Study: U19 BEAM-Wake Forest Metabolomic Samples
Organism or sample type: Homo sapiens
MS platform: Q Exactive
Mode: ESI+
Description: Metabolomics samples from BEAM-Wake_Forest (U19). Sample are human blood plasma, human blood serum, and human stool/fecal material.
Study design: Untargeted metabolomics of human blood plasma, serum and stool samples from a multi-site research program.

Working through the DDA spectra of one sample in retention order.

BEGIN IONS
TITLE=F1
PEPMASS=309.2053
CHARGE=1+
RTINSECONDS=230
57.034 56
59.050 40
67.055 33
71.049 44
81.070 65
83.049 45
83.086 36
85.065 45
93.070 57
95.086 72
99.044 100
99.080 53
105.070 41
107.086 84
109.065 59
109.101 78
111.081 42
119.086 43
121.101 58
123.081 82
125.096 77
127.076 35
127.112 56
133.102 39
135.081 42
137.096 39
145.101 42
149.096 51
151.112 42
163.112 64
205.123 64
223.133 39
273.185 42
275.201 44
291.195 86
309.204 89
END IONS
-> Not annotated.

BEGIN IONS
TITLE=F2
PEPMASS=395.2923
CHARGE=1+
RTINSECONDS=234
67.055 17 C5H7+
69.070 9 C5H9+
70.065 100 C4H8N+
81.070 30 C6H9+
85.065 10 C5H9O+
87.092 33 C4H11N2+
88.076 16 C4H10NO+
93.070 16 C7H9+
95.049 9 C6H7O+
95.086 20 C7H11+
99.044 13 C5H7O2+
105.070 11 C8H9+
107.086 22 C8H11+
109.065 9 C7H9O+
109.101 18 C8H13+
119.086 14 C9H11+
121.101 12 C9H13+
123.081 11 C8H11O+
125.096 24 C8H13O+
127.076 9 C7H11O2+
127.112 17 C8H15O+
133.102 16 C10H13+
145.102 9 C11H13+
147.081 9 C10H11O+
147.117 11 C11H15+
149.096 9 C10H13O+
151.076 9 C9H11O2+
155.107 10 C9H15O2+
159.117 10 C12H15+
209.117 20 C12H17O3+ (C10H22N2O lost)
245.190 8 C17H25O+ (C5H14N2O3 lost)
272.128 26
330.243 13 C21H32NO2+ (CH7NO2 lost)
359.270 21 C22H35N2O2+ (2 H2O lost)
377.281 31 C22H37N2O3+ (H2O lost)
395.292 17 C22H39N2O4+ (precursor)
END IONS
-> The ion is C22H39N2O4+.

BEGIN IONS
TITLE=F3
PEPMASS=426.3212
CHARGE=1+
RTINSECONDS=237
81.070 25 C6H9+
83.049 16 C5H7O+
85.065 13 C5H9O+
93.070 16 C7H9+
95.086 25 C7H11+
99.044 23 C5H7O2+
101.060 11 C5H9O2+
105.070 15 C8H9+
107.086 30 C8H11+
109.065 13 C7H9O+
109.101 16 C8H13+
111.081 11 C7H11O+
119.086 20 C9H11+
121.101 20 C9H13+
123.081 16 C8H11O+
125.096 12 C8H13O+
127.076 12 C7H11O2+
133.101 24 C10H13+
145.101 17 C11H13+
147.117 21 C11H15+
159.117 21 C12H15+
161.133 26 C12H17+
163.112 11 C11H15O+
167.107 10 C10H15O2+
171.117 10 C13H15+
175.148 10 C13H19+
199.149 10 C15H19+
211.149 15 C16H19+
213.164 11 C16H21+
247.169 20
301.155 25
337.252 18 C24H33O+ (H11NO4 lost)
355.263 100 C24H35O2+ (H9NO3 lost)
356.267 27
373.274 77 C24H37O3+ (2 H2O + NH3 lost)
374.277 21
END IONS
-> Ion C24H44NO5+, likely [M+NH4]+ of C24H40O5; structure open. Class: Steroids and steroid derivatives.
Chance of each structure for C24H40O5 [M+NH4]+: CC(CCC(=O)O)C1CC(O)C2C3CCC4CC(O)CCC4(C)C3C(O)CC12C, p=0.07 | CC(CCC(=O)O)C1CCC2C3C(O)CC4CC(O)CCC4(C)C3C(O)CC12C, p=0.07 | avicholic acid, CC(CCC(=O)O)C1C(O)CC2C3C(O)CC4CC(O)CCC4(C)C3CCC21C, p=0.06 | 6a,12a-Dihydroxylithocholic acid, CC(CCC(=O)O)C1CCC2C3CC(O)C4CC(O)CCC4(C)C3CC(O)C12C, p=0.05 | cholic acid, CC(CCC(=O)O)C1CCC2C3C(O)CC4CC(O)CCC4(C)C3CC(O)C12C, p=0.05 | none of these, p=0.70

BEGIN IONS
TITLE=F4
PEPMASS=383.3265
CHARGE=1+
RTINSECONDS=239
55.055 7 C4H7+
67.055 8 C5H7+
69.070 7 C5H9+
70.065 25 C4H8N+
71.049 7 C4H7O+
72.081 81 C4H10N+
73.065 6 C4H9O+
81.070 18 C6H9+
85.065 8 C5H9O+
93.070 12 C7H9+
95.086 21 C7H11+
97.065 6 C6H9O+
97.101 6 C7H13+
99.044 23 C5H7O2+
105.070 7 C8H9+
107.086 12 C8H11+
109.065 6 C7H9O+
109.101 10 C8H13+
119.086 7 C9H11+
121.101 12 C9H13+
123.081 8 C8H11O+
125.096 6 C8H13O+
133.101 9 C10H13+
135.081 6 C9H11O+
135.117 8 C10H15+
147.117 8 C11H15+
180.102 16 C10H14NO2+
183.102 9 C10H15O3+
267.159 9
303.170 6
331.191 8
348.290 66 C22H38NO2+ (H2O + NH3 lost)
349.202 12
349.293 16
365.316 100 C22H41N2O2+ (H2O lost)
366.320 30
END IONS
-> Ion C22H43N2O3+, likely [M+H]+ of C22H42N2O3; structure open.

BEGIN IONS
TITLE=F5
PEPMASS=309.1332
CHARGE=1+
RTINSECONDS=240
71.049 47 C4H7O+
81.070 54 C6H9+
93.070 57 C7H9+
95.049 32 C6H7O+
95.086 62 C7H11+
99.044 98 C5H7O2+
99.080 38 C6H11O+
107.086 65 C8H11+
109.065 33 C7H9O+
109.101 56 C8H13+
119.086 39 C9H11+ (C7H10O6 lost)
123.081 84 C8H11O+ (C8H10O5 lost)
125.096 49 C8H13O+ (C8H8O5 lost)
127.112 38 C8H15O+ (C8H6O5 lost)
133.101 68 C10H13+ (C6H8O6 lost)
134.097 50
147.117 32 C11H15+ (C5H6O6 lost)
149.060 33 C9H9O2+ (C7H12O4 lost)
149.096 33 C10H13O+ (C6H8O5 lost)
151.112 40 C10H15O+ (C6H6O5 lost)
191.143 46 C13H19O+ (C3H2O5 lost)
195.102 35 C11H15O3+ (C5H6O3 lost)
197.081 65 C10H13O4+ (C6H8O2 lost)
199.076 34 C13H11O2+ (C3H10O4 lost)
209.154 47 C13H21O2+ (C3O4 lost)
217.086 43 C13H13O3+ (C3H8O3 lost)
227.070 33 C14H11O3+ (C2H10O3 lost)
231.102 83 C14H15O3+ (C2H6O3 lost)
259.096 71 C15H15O4+ (CH6O2 lost)
263.128 48 C15H19O4+ (CH2O2 lost)
273.185 46
275.200 35
290.211 42
291.123 100 C16H19O5+ (H2O lost)
291.195 50
293.175 33
END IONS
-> Ion C16H21O6+, likely [M+H]+ of C16H20O6; structure open.

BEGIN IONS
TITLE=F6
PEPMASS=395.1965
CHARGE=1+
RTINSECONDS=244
67.055 3
81.070 4 C6H9+
83.086 2
93.070 3
95.086 4 C7H11+
97.101 3
99.044 2
107.049 39 C7H7O+
107.086 4 C8H11+
108.053 3
109.065 2
109.101 3
125.096 6 C8H13O+
127.112 2
133.101 2
152.071 4 C8H10NO2+
155.107 2
163.112 2
189.112 3
209.117 2
229.134 23 C14H17N2O+ (C9H10O3 lost)
230.137 4
271.120 2
271.144 5 C16H19N2O2+ (C7H8O2 lost)
279.232 3
289.155 100 C16H21N2O3+ (C7H6O lost)
290.158 15
395.197 6 C23H27N2O4+ (precursor)
END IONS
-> Ion C23H27N2O4+, likely [M+H]+ of C23H26N2O4; structure open.

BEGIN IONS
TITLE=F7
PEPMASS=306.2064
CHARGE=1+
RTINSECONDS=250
69.070 3 C5H9+
81.070 2
86.096 54 C5H12N+
87.100 3
93.070 2
95.086 2
107.049 7 C7H7O+ (C11H21NO2 lost)
107.086 2
109.101 1
111.081 1
112.076 2
123.044 5 C7H7O2+ (C11H21NO lost)
123.081 1
145.101 1
149.060 1
149.096 2 C10H13O+ (C8H15NO2 lost)
161.096 1
179.107 2
180.102 1
185.096 1
191.107 2
193.123 2 C12H17O2+ (C6H11NO lost)
195.100 2
271.169 2 C18H23O2+ (H2O + NH3 lost)
288.195 2
289.180 3 C18H25O3+ (NH3 lost)
306.206 100 C18H28NO3+ (precursor)
END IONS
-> The ion is C18H28NO3+. Class: Piperidines.

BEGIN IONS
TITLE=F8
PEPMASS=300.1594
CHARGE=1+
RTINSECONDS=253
69.070 23 C5H9+
81.070 2
84.081 9 C5H10N+
86.096 18 C5H12N+
89.060 5
95.085 3
97.101 2
112.076 100 C6H10NO+ (C12H12O2 lost)
113.079 7
121.101 2
131.049 6 C9H7O+ (C9H15NO2 lost)
133.086 2
141.070 13 C11H9+ (C7H13NO3 lost)
149.060 6 C9H9O2+ (C9H13NO lost)
152.107 3
164.107 12 C10H14NO+ (C8H8O2 lost)
169.065 41 C12H9O+ (C6H13NO2 lost)
170.068 6
173.060 5 C11H9O2+ (C7H13NO lost)
187.076 16 C12H11O2+ (C6H11NO lost)
187.148 2
197.060 15 C13H9O2+ (C5H13NO lost)
215.070 55 C13H11O3+ (C5H11N lost)
216.074 8
225.148 3
283.175 2
300.159 20 C18H22NO3+ (precursor)
END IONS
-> Ion C18H22NO3+, likely [M+H]+ of C18H21NO3; structure open.
Chance of each structure for C18H21NO3 [M+H]+: O=C(C=CC=CC=Cc1ccc(O)c(O)c1)N1CCCCC1, p=0.45 | O=C(CC=CC=Cc1ccc2c(c1)OCO2)N1CCCCC1, p=0.09 | none of these, p=0.46

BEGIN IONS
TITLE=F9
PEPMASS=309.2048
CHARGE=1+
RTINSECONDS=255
55.055 6 C4H7+
67.055 10 C5H7+
69.070 6 C5H9+
71.049 6
71.086 8
79.054 7 C6H7+
81.070 13 C6H9+
83.086 9 C6H11+
93.070 9 C7H9+
95.086 12 C7H11+
99.044 17
99.081 9
105.070 10 C8H9+
107.086 12 C8H11+
109.065 7 C7H9O+
109.101 10 C8H13+
111.081 10 C7H11O+ (C11H18O3 lost)
119.086 7 C9H11+ (C9H18O4 lost)
121.101 7 C9H13+ (C9H16O4 lost)
123.081 15 C8H11O+ (C10H18O3 lost)
125.096 9 C8H13O+ (C10H16O3 lost)
131.086 7 C10H11+ (C8H18O4 lost)
133.101 9 C10H13+ (C8H16O4 lost)
137.097 7 C9H13O+ (C9H16O3 lost)
145.101 7 C11H13+ (C7H16O4 lost)
147.117 8 C11H15+ (C7H14O4 lost)
151.112 8 C10H15O+ (C8H14O3 lost)
163.112 7 C11H15O+ (C7H14O3 lost)
177.127 6 C12H17O+ (C6H12O3 lost)
193.123 12 C12H17O2+ (C6H12O2 lost)
273.185 9 C18H25O2+ (2 H2O lost)
275.201 16
291.195 18 C18H27O3+ (H2O lost)
292.227 11
293.211 11
309.204 100 C18H29O4+ (precursor)
END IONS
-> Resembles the [M+H-H2O]+ spectrum of FA 18:2;O3 (m/z 311.2217); the precursor differs by -H2. That gives C18H29O4+. The link is tentative.

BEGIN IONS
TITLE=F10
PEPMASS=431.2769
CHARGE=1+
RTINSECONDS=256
59.050 5 C3H7O+
81.070 4 C6H9+
85.065 4 C5H9O+
89.060 9
93.070 8 C7H9+
95.086 6 C7H11+
97.065 3 C6H9O+
99.044 4 C5H7O2+
99.081 4 C6H11O+
101.060 4 C5H9O2+
105.070 3 C8H9+
107.086 6 C8H11+
109.102 5 C8H13+
111.081 4 C7H11O+
119.086 5 C9H11+
121.102 5 C9H13+
123.081 3 C8H11O+
125.096 17 C8H13O+
127.076 3 C7H11O2+
127.112 5 C8H15O+
133.086 6
133.102 3 C10H13+
135.117 3 C10H15+
141.092 3 C8H13O2+
147.117 4 C11H15+
149.060 6 C9H9O2+
149.097 4 C10H13O+
151.112 3 C10H15O+
165.091 3 C10H13O2+
167.107 4 C10H15O2+
173.133 4 C13H17+
191.107 4 C12H15O2+
209.154 6 C13H21O2+
230.121 6
395.280 5 C23H39O5+ (CHNa lost)
431.277 100 C24H40NaO5+ (precursor)
END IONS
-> Ion C24H40NaO5+, likely [M+Na]+ of C24H40O5; structure open.

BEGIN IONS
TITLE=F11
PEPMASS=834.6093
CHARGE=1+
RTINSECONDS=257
70.065 3
82.035 2
119.937 2
145.102 4 C11H13+
147.117 3
159.117 3
209.133 3
213.164 5 C16H21+
227.143 2
227.180 3
245.154 6 C16H21O2+
247.169 2
319.241 3
337.252 5 C24H33O+
355.263 100 C24H35O2+
356.267 28
373.274 61 C24H37O3+
374.277 15
391.285 2
409.886 3
426.321 12 C24H44NO5+
427.323 4
458.313 2
541.614 2
579.787 2
656.171 3
END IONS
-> The ion is C48H84NO10+.

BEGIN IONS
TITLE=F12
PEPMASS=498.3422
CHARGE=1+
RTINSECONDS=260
67.055 12 C5H7+
69.070 8 C5H9+
71.049 8 C4H7O+
79.054 8 C6H7+
81.070 22 C6H9+
93.070 14 C7H9+
95.086 19 C7H11+
99.044 10 C5H7O2+
105.070 17 C8H9+
107.086 19 C8H11+
109.101 20 C8H13+
119.086 12 C9H11+
121.101 12 C9H13+
123.117 10 C9H15+
125.096 8 C8H13O+
131.086 9 C10H11+
133.102 19 C10H13+
135.117 11 C10H15+
145.101 25 C11H13+
147.117 23 C11H15+
149.096 12 C10H13O+
159.117 19 C12H15+
161.132 12 C12H17+
171.117 10 C13H15+
173.133 12 C13H17+
213.164 14 C16H21+
215.180 10 C16H23+
227.179 11 C17H23+
365.284 8 C26H37O+ (CH11NO6 lost)
383.294 36 C26H39O2+ (CH9NO5 lost)
384.298 8
427.284 100 C27H39O4+ (H9NO3 lost)
428.288 29
445.295 27 C27H41O5+ (2 H2O + NH3 lost)
446.299 12
453.260 8
END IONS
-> Ion C27H48NO7+, likely [M+NH4]+ of C27H44O7; structure open. Class: Steroids and steroid derivatives.
Chance of each structure for C27H44O7 [M+NH4]+: CC(CCCC(C(=O)O)C(=O)O)C1CCC2C3C(O)CC4CC(O)CCC4(C)C3CC(O)C12C (in silico), p=0.13 | none of these, p=0.87

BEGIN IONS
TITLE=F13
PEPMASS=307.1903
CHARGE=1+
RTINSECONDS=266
55.055 13 C4H7+
57.070 26 C4H9+
59.050 100 C3H7O+
67.055 15 C5H7+
69.070 15 C5H9+
71.086 20 C5H11+
79.054 14 C6H7+
81.070 23 C6H9+
93.070 30 C7H9+
95.086 35 C7H11+
99.044 14 C5H7O2+
99.080 17 C6H11O+
107.086 21 C8H11+
109.101 19 C8H13+ (C10H14O4 lost)
111.081 20 C7H11O+ (C11H16O3 lost)
121.065 13 C8H9O+ (C10H18O3 lost)
121.101 18 C9H13+ (C9H14O4 lost)
123.081 13 C8H11O+ (C10H16O3 lost)
125.096 16 C8H13O+ (C10H14O3 lost)
133.102 14 C10H13+ (C8H14O4 lost)
137.096 13 C9H13O+ (C9H14O3 lost)
149.096 13 C10H13O+ (C8H14O3 lost)
157.086 14 C8H13O3+ (C10H14O lost)
163.112 14 C11H15O+ (C7H12O3 lost)
177.091 16 C11H13O2+ (C7H14O2 lost)
179.107 13 C11H15O2+ (C7H12O2 lost)
191.107 72 C12H15O2+ (C6H12O2 lost)
193.123 14 C12H17O2+ (C6H10O2 lost)
205.123 19 C13H17O2+ (C5H10O2 lost)
207.102 21 C12H15O3+ (C6H12O lost)
245.190 15 C17H25O+ (CH2O3 lost)
261.185 13 C17H25O2+ (CH2O2 lost)
273.185 16
289.180 58 C18H25O3+ (H2O lost)
291.195 35
307.188 48 C18H27O4+ (precursor)
END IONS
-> The ion is C18H27O4+.

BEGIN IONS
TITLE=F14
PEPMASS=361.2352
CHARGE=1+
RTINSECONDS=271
55.055 3 C4H7+
57.070 4 C4H9+
62.060 5
67.055 3 C5H7+
69.070 3 C5H9+
79.054 3 C6H7+
81.070 9 C6H9+
83.086 6 C6H11+
90.977 6
93.070 6 C7H9+
95.086 8 C7H11+
97.065 3 C6H9O+
99.044 4 C5H7O2+
107.086 5 C8H11+
109.101 7 C8H13+
119.086 3 C9H11+
123.080 3 C8H11O+
125.097 4 C8H13O+
133.101 3 C10H13+
137.096 3 C9H13O+
139.037 34 C5H8NaO3+
149.096 3 C10H13O+
151.003 4
151.112 3 C10H15O+
155.107 3 C9H15O2+
159.117 4 C12H15+
163.075 3 C10H11O2+ (C10H23NaO2 lost)
169.013 4
197.009 8
215.019 4
233.029 3
245.188 5 C15H26NaO+ (C5H8O3 lost)
279.232 3 C18H31O2+ (C2H3NaO2 lost)
324.290 3
343.224 8 C20H32NaO3+ (H2O lost)
361.235 100 C20H34NaO4+ (precursor)
END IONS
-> Ion C20H34NaO4+, likely [M+Na]+ of C20H34O4; structure open.

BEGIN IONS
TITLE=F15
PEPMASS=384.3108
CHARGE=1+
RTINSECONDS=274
69.070 15 C5H9+
71.049 13 C4H7O+
81.070 66 C6H9+
86.097 30
89.060 11
93.070 26 C7H9+
95.049 11 C6H7O+
95.086 56 C7H11+
97.065 14 C6H9O+
99.044 38 C5H7O2+
105.070 20 C8H9+
107.086 37 C8H11+
109.065 17 C7H9O+
109.101 24 C8H13+
111.044 16 C6H7O2+
119.086 30 C9H11+
121.101 100 C9H13+
122.105 12
123.117 17 C9H15+
133.102 22 C10H13+
135.117 39 C10H15+
139.076 18 C8H11O2+
147.117 18 C11H15+
149.133 20 C11H17+
159.117 15 C12H15+
161.132 19 C12H17+
175.148 14 C13H19+
179.107 13 C11H15O2+
186.124 13
187.149 12 C14H19+ (C8H23NO4 lost)
189.164 20 C14H21+ (C8H21NO4 lost)
191.180 50 C14H23+ (C8H19NO4 lost)
215.143 13
229.195 15
303.232 27 C20H31O2+ (C2H11NO2 lost)
367.368 31
END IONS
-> Tentative composition C22H42NO4+. Class: Prenol lipids.

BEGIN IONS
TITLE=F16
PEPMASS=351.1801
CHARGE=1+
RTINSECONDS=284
67.055 4
69.070 4
81.070 5 C6H9+
83.086 6 C6H11+
93.070 7 C7H9+
95.086 5 C7H11+
97.101 5 C7H13+
105.070 4
107.086 6 C8H11+
109.065 4 C7H9O+
109.101 9 C8H13+
121.101 5 C9H13+
125.096 5 C8H13O+
131.086 4 C10H11+
135.080 5 C9H11O+
137.060 4
149.096 6 C10H13O+
149.133 4
151.075 8 C9H11O2+
169.086 6 C9H13O3+ (C10H14O3 lost)
175.076 4
197.081 100 C10H13O4+ (C9H14O2 lost)
198.085 9
209.080 4
221.082 5 C12H13O4+ (C7H14O2 lost)
235.096 20 C13H15O4+ (C6H12O2 lost)
236.100 5
241.123 5 C16H17O2+ (C3H10O4 lost)
245.117 4 C15H17O3+ (C4H10O3 lost)
275.164 4
287.164 5 C18H23O3+ (CH2O2 + H2O lost)
315.159 10 C19H23O4+ (2 H2O lost)
333.170 8 C19H25O5+ (H2O lost)
333.204 6
334.172 6
351.178 10 C19H27O6+ (precursor)
END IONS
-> Ion C19H27O6+, likely [M+H]+ of C19H26O6; structure open.

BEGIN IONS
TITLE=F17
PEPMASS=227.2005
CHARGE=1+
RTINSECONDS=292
55.055 23 C4H7+ (C10H20O2 lost)
57.070 10 C4H9+ (C10H18O2 lost)
67.055 28 C5H7+ (C9H20O2 lost)
69.070 35 C5H9+ (C9H18O2 lost)
71.049 14 C4H7O+ (C10H20O lost)
81.070 51 C6H9+ (C8H18O2 lost)
83.086 58 C6H11+ (C8H16O2 lost)
85.065 11 C5H9O+ (C9H18O lost)
90.977 62
93.070 24 C7H9+ (C7H18O2 lost)
95.086 100 C7H11+ (C7H16O2 lost)
97.065 8 C6H9O+ (C8H18O lost)
97.101 29 C7H13+ (C7H14O2 lost)
99.080 11 C6H11O+ (C8H16O lost)
107.086 20 C8H11+ (C6H16O2 lost)
109.101 99 C8H13+ (C6H14O2 lost)
111.080 13 C7H11O+ (C7H16O lost)
111.117 8 C8H15+ (C6H12O2 lost)
119.086 21 C9H11+ (C5H16O2 lost)
119.975 8
121.101 27 C9H13+ (C5H14O2 lost)
123.081 22 C8H11O+ (C6H16O lost)
123.117 18 C9H15+ (C5H12O2 lost)
125.096 9 C8H13O+ (C6H14O lost)
127.112 9 C8H15O+ (C6H12O lost)
133.101 24
135.117 20
147.117 14 C11H15+ (C3H12O2 lost)
149.060 39
149.133 21 C11H17+ (C3H10O2 lost)
151.112 19
151.148 35 C11H19+ (C3H8O2 lost)
175.148 49 C13H19+ (CH8O2 lost)
191.180 17 C14H23+ (2 H2O lost)
193.159 18 C13H21O+ (CH6O lost)
209.154 11
END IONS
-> Ion C14H27O2+, likely [M+H]+ of C14H26O2; structure open.

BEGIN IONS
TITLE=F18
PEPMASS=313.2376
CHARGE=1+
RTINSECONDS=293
55.055 19 C4H7+
57.070 56 C4H9+
67.055 45 C5H7+
69.070 35 C5H9+
71.086 21 C5H11+
79.054 17 C6H7+
81.070 82 C6H9+
83.086 48 C6H11+
91.054 20 C7H7+
93.070 35 C7H9+
95.086 62 C7H11+
97.101 31 C7H13+
99.080 23 C6H11O+
105.070 20 C8H9+
107.086 34 C8H11+
109.101 42 C8H13+
111.080 20 C7H11O+
119.086 30 C9H11+ (C9H22O4 lost)
121.101 28 C9H13+ (C9H20O4 lost)
123.117 28 C9H15+ (C9H18O4 lost)
125.096 42
127.112 20
133.101 32 C10H13+ (C8H20O4 lost)
135.117 28 C10H15+ (C8H18O4 lost)
147.117 25 C11H15+ (C7H18O4 lost)
149.060 58
149.133 24 C11H17+ (C7H16O4 lost)
161.133 21 C12H17+ (C6H16O4 lost)
165.128 22 C11H17O+ (C7H16O3 lost)
175.097 20
179.143 38
277.216 77 C18H29O2+ (2 H2O lost)
278.220 21
279.232 32
295.227 100 C18H31O3+ (H2O lost)
296.229 19
END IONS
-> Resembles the [M+H-H2O]+ spectrum of FA 18:2;O (m/z 279.2319); the precursor differs by +H2O2. Ion formula C18H33O4+. The scaffold is a hypothesis.
